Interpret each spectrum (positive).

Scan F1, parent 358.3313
57.0707[3] <C4H9+>
81.0703[2]
87.0448[66] <C4H7O2+>
88.0761[2]
95.0859[3] <C7H11+>
109.1015[2]
199.0458[4]
237.0972[3]
255.1081[4]
272.2947[5]
298.3117[57] <C19H40NO+ (C2H4O2 lost)>
299.3147[3]
302.1886[5]
358.3314[100] <C21H44NO3+ precursor>
-> Ion formula probably C21H44NO3+. Confidence 0.52. Elutes at 13.1 min.
Ranked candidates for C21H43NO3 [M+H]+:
  CCCCCCCCCCCCCCCN(CCO)CCOC(C)=O (in silico): 0.10
  not listed: 0.90

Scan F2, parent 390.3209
58.0660[6] <C3H8N+>
86.0608[32] <C4H8NO+>
88.0764[14] <C4H10NO+>
90.0557[11] <C3H8NO2+>
102.0557[12] <C4H8NO2+>
104.0712[5] <C4H10NO2+>
132.0659[100] <C5H10NO3+>
308.2958[5] <C20H38NO+ (CH6O4 lost)>
324.2905[7] <C20H38NO2+ (CH6O3 lost)>
326.3062[17] <C20H40NO2+ (CH2O2 + H2O lost)>
344.3165[13] <C20H42NO3+ (CH2O2 lost)>
354.3008[11] <C21H40NO3+ (2 H2O lost)>
372.3114[14] <C21H42NO4+ (H2O lost)>
390.3227[22] <C21H44NO5+ precursor>
-> Likely formula C21H43NO5 ([M+H]+, ion C21H44NO5+). Confidence 0.99. Elutes at 13.3 min.
Ranked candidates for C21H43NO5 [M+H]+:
  CCCCCCCCCCCCCCC(O)C(O)C(CO)NC(C)C(=O)O (in silico): 0.18
  not listed: 0.82

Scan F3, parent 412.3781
57.0708[7] <C4H9+>
62.0609[14] <C2H8NO+>
69.0707[8] <C5H9+>
81.0704[6] <C6H9+>
83.0862[18] <C6H11+>
85.0655[8] <C5H9O+>
97.0657[11] <C6H9O+>
109.0656[10] <C7H9O+>
123.1179[7] <C9H15+>
255.2325[27] <C16H31O2+>
272.2595[21] <C16H34NO2+>
312.2911[100] <C19H38NO2+>
371.1797[12]
412.3789[85] <C25H50NO3+ precursor>
-> Ion formula C25H50NO3+; adduct and structure open. Confidence 0.94. Elutes at 13.2 min.

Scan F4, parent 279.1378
67.0550[62] <C5H7+>
71.0863[30] <C5H11+>
81.0706[100] <C6H9+>
85.1019[38]
95.0862[90] <C7H11+>
99.0811[36] <C6H11O+>
109.1017[44] <C8H13+>
113.0966[44] <C7H13O+>
123.1173[30]
133.1016[20] <C10H13+>
137.1329[29]
147.1172[27] <C11H15+>
149.1328[17]
261.2218[17]
-> Ion formula C19H19O2+; adduct and structure open. Confidence 0.98. Elutes at 13.3 min.

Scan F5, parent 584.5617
60.0452[34] <C2H6NO+>
70.0660[8] <C4H8N+>
81.0707[15] <C6H9+>
83.0861[14] <C6H11+>
95.0863[18] <C7H11+>
97.1019[12] <C7H13+>
109.1013[10] <C8H13+>
123.1173[9] <C9H15+>
268.2638[22] <C17H34NO+>
280.3013[45] <C19H38N+>
298.3117[72] <C19H40NO+>
340.3213[14] <C21H42NO2+>
548.5413[48] <C36H70NO2+ (2 H2O lost)>
566.5530[100] <C36H72NO3+ (H2O lost)>
-> Likely formula C36H73NO4 ([M+H]+, ion C36H74NO4+). Class: Sphingolipids. Confidence 0.98. Elutes at 13.1 min.

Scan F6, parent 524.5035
57.0706[10] <C4H9+>
60.0452[22] <C2H6NO+>
69.0708[9] <C5H9+>
81.0707[15] <C6H9+>
83.0862[11] <C6H11+>
95.0862[17] <C7H11+>
109.1016[12] <C8H13+>
184.0739[21]
252.2694[24] <C17H34N+>
270.2796[33] <C17H36NO+>
272.2589[14] <C16H34NO2+>
312.2917[11] <C19H38NO2+>
506.4947[19] <C33H64NO2+ (H2O lost)>
524.5053[100] <C33H66NO3+ precursor>
-> Formula C33H65NO3 ([M+H]+), rings plus double bonds: 2. No structure assigned. Elutes at 13.1 min.

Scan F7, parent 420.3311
74.0609[11] <C3H8NO+>
116.0712[26] <C5H10NO2+>
118.0503[12] <C4H8NO3+>
118.0868[16] <C5H12NO2+>
120.0660[16] <C4H10NO3+>
123.1173[10] <C9H15+>
132.0660[10] <C5H10NO3+>
162.0765[100] <C6H12NO4+>
216.1233[11] <C10H18NO4+>
356.3167[21] <C21H42NO3+ (CH2O2 + H2O lost)>
374.3268[20] <C21H44NO4+ (CH2O2 lost)>
384.3116[12] <C22H42NO4+ (2 H2O lost)>
402.3228[26] <C22H44NO5+ (H2O lost)>
420.3337[55] <C22H46NO6+ precursor>
-> Likely formula C22H45NO6 ([M+H]+, ion C22H46NO6+). Confidence 0.95. Elutes at 13.2 min.
Ranked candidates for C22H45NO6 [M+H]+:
  CCCCCCCCCCCCCCC(O)C(O)C(CO)NC(C(=O)O)C(C)O (in silico): 0.18
  not listed: 0.82

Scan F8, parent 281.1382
57.0344[20] <C3H5O+>
61.0293[16] <C2H5O2+>
69.0343[39] <C4H5O+>
69.0706[12] <C5H9+>
81.0705[16] <C6H9+>
83.0499[15] <C5H7O+>
85.0292[13] <C4H5O2+>
91.0397[12] <C3H7O3+>
95.0862[22] <C7H11+>
97.1018[11] <C7H13+>
107.0861[38] <C8H11+>
135.0809[100] <C9H11O+>
156.1386[12]
235.1454[19]
-> Ion formula C15H21O5+; adduct and structure open. Confidence 1.00. Elutes at 13.2 min.
Ranked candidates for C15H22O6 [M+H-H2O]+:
  Cc1ccc(C2OC(CO)C(O)C(C(O)CO)O2)cc1C: 0.27
  Cc1ccc(C2OCC(O)C(C(O)C(O)CO)O2)cc1C: 0.09
  Cc1ccc(C2OCC(O)C(C(O)C(O)CO)O2)c(C)c1: 0.07
  not listed: 0.57

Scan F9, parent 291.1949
69.0706[41] <C5H9+>
81.0704[83] <C6H9+>
83.0863[41] <C6H11+>
93.0703[51] <C7H9+>
95.0862[100] <C7H11+>
109.1018[69] <C8H13+>
121.1016[68] <C9H13+>
123.1169[44] <C9H15+>
163.0758[59] <C10H11O2+>
214.0872[75]
242.1540[66]
245.1903[54] <C17H25O+ (CH2O2 lost)>
256.0969[72]
273.1873[95]
-> Ion formula C18H27O3+; adduct and structure open. Confidence 0.99. Elutes at 13.3 min.

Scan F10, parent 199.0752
55.0187[19] <C3H3O+>
105.0341[45] <C7H5O+ (C6H6O lost)>
116.9622[10]
117.9599[9]
121.0289[9] <C7H5O2+ (C6H6 lost)>
128.0624[19] <C10H8+•>
129.0705[7] <C10H9+ (C3H2O2 lost)>
143.0860[52] <C11H11+ (C2O2 lost)>
153.0703[64] <C12H9+ (CH2O2 lost)>
153.1017[8]
154.0867[33]
171.0809[53] <C12H11O+ (CO lost)>
181.0976[12]
199.0757[100] <C13H11O2+ precursor>
-> Ion formula C13H11O2+; adduct and structure open. Confidence 1.00. Elutes at 13.3 min.

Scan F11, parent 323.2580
62.0610[86]
69.0706[62] <C5H9+>
81.0707[100] <C6H9+>
83.0864[49] <C6H11+>
95.0862[99] <C7H11+>
102.0920[49]
109.1019[66] <C8H13+>
111.0808[52] <C7H11O+>
123.1171[91] <C9H15+>
137.0966[51] <C9H13O+>
149.1326[58] <C11H17+>
177.1034[88]
202.1085[53]
237.1246[79]
-> Ion formula C20H35O3+; adduct and structure open. Confidence 0.98. Elutes at 13.3 min.

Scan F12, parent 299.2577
57.0343[30] <C3H5O+>
57.0707[85] <C4H9+>
60.0452[22]
69.0707[37] <C5H9+>
71.0864[63] <C5H11+>
81.0707[36] <C6H9+>
83.0863[28] <C6H11+>
85.1019[41] <C6H13+>
95.0862[45] <C7H11+>
97.1020[22] <C7H13+>
109.1018[27] <C8H13+>
123.1172[18] <C9H15+>
243.2324[18] <C15H31O2+ (C3H4O lost)>
299.2591[100] <C18H35O3+ precursor>
-> Ion formula C18H35O3+; adduct and structure open. Class: Glycerolipids. Confidence 1.00. Elutes at 13.1 min.

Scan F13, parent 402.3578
60.0452[9] <C2H6NO+>
81.0705[11] <C6H9+>
112.0765[11] <C6H10NO+>
114.0920[49] <C6H12NO+>
130.0867[48] <C6H12NO2+>
131.1185[11]
146.0817[15] <C6H12NO3+>
175.0765[12]
176.0714[9]
244.1337[25]
273.1860[13]
344.2584[10]
366.3367[18]
384.3484[100] <C23H46NO3+ (H2O lost)>
-> Likely formula C23H47NO4 ([M+H]+, ion C23H48NO4+). Confidence 0.95. Elutes at 13.1 min.

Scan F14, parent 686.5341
76.0402[8] <C2H6NO2+>
95.0862[10] <C7H11+>
145.1017[23] <C11H13+>
147.1165[9]
149.1328[15] <C11H17+>
184.0739[10]
199.1481[10] <C15H19+>
227.1431[14] <C16H19O+>
245.1544[16] <C16H21O2+>
309.2589[100] <C23H33+>
319.2421[19]
337.2532[54] <C24H33O+>
355.2644[56] <C24H35O2+>
412.2840[12] <C23H40O6+•>
-> Ion formula C42H72NO6+; adduct and structure open. Class: Steroids and steroid derivatives. Confidence 0.99. Elutes at 13.1 min.

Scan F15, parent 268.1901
69.0705[2]
166.1239[4]
222.1860[100] <C14H24NO+ (CH2O2 lost)>
223.1890[5]
268.1922[7] <C15H26NO3+ precursor>
-> Likely formula C15H25NO3 ([M+H]+, ion C15H26NO3+). Confidence 0.79. Elutes at 13.3 min.

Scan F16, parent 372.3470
81.0705[3]
88.0764[4] <C4H10NO+>
95.0863[4] <C7H11+>
98.0607[4] <C5H8NO+>
100.0764[3]
109.1017[3]
112.0763[3]
130.0868[5] <C6H12NO2+>
306.3165[6] <C21H40N+ (CH6O3 lost)>
324.3260[4]
336.3267[52] <C22H42NO+ (2 H2O lost)>
354.3372[100] <C22H44NO2+ (H2O lost)>
355.3403[6]
372.3474[11] <C22H46NO3+ precursor>
-> Likely formula C22H45NO3 ([M+H]+, ion C22H46NO3+). Confidence 0.99. Elutes at 13.2 min.

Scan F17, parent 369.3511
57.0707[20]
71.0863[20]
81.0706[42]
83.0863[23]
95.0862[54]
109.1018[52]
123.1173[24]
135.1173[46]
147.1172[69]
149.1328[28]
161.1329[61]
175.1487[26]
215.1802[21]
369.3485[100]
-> Not annotated. Elutes at 13.3 min.

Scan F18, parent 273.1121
57.0706[12] <C4H9+>
62.0607[16]
71.0861[9] <C5H11+>
81.0708[9] <C6H9+>
95.0857[12] <C7H11+>
149.0600[11] <C9H9O2+>
155.9751[17]
163.1482[9]
185.0965[10] <C13H13O+ (C3H4O3 lost)>
203.1065[28]
231.1024[100] <C14H15O3+ (C2H2O lost)>
255.1040[19]
255.1755[13]
273.1129[96] <C16H17O4+ precursor>
-> Ion formula C16H17O4+; adduct and structure open. Confidence 0.99. Elutes at 13.2 min.

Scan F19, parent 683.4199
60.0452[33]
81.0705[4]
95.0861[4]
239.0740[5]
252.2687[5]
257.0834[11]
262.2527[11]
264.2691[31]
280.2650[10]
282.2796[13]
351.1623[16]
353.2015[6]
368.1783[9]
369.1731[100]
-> Unknown. Elutes at 13.3 min.

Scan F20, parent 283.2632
57.0707[100] <C4H9+>
69.0706[63] <C5H9+>
71.0864[54] <C5H11+>
81.0706[66] <C6H9+>
83.0862[79] <C6H11+>
89.0605[46]
95.0863[68] <C7H11+>
97.1020[67] <C7H13+>
135.1171[51] <C10H15+>
149.1329[45] <C11H17+>
213.8895[47]
231.9008[66]
248.2461[55]
256.1700[52]
-> Ion formula C18H35O2+; adduct and structure open. Confidence 1.00. Elutes at 13.2 min.

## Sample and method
Source given for the study: cereal vinegar sediment (food)
Acquired on: Q Exactive HF-X
Preparation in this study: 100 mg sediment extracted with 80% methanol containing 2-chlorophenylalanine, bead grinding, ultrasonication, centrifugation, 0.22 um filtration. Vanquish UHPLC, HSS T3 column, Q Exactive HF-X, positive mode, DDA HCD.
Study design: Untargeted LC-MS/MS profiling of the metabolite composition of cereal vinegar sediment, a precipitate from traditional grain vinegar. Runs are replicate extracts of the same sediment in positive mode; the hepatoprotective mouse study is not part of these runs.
Run details: method: positive mode, HSS T3, Q Exactive HF-X; material: cereal vinegar sediment; extract: 80% methanol
Study: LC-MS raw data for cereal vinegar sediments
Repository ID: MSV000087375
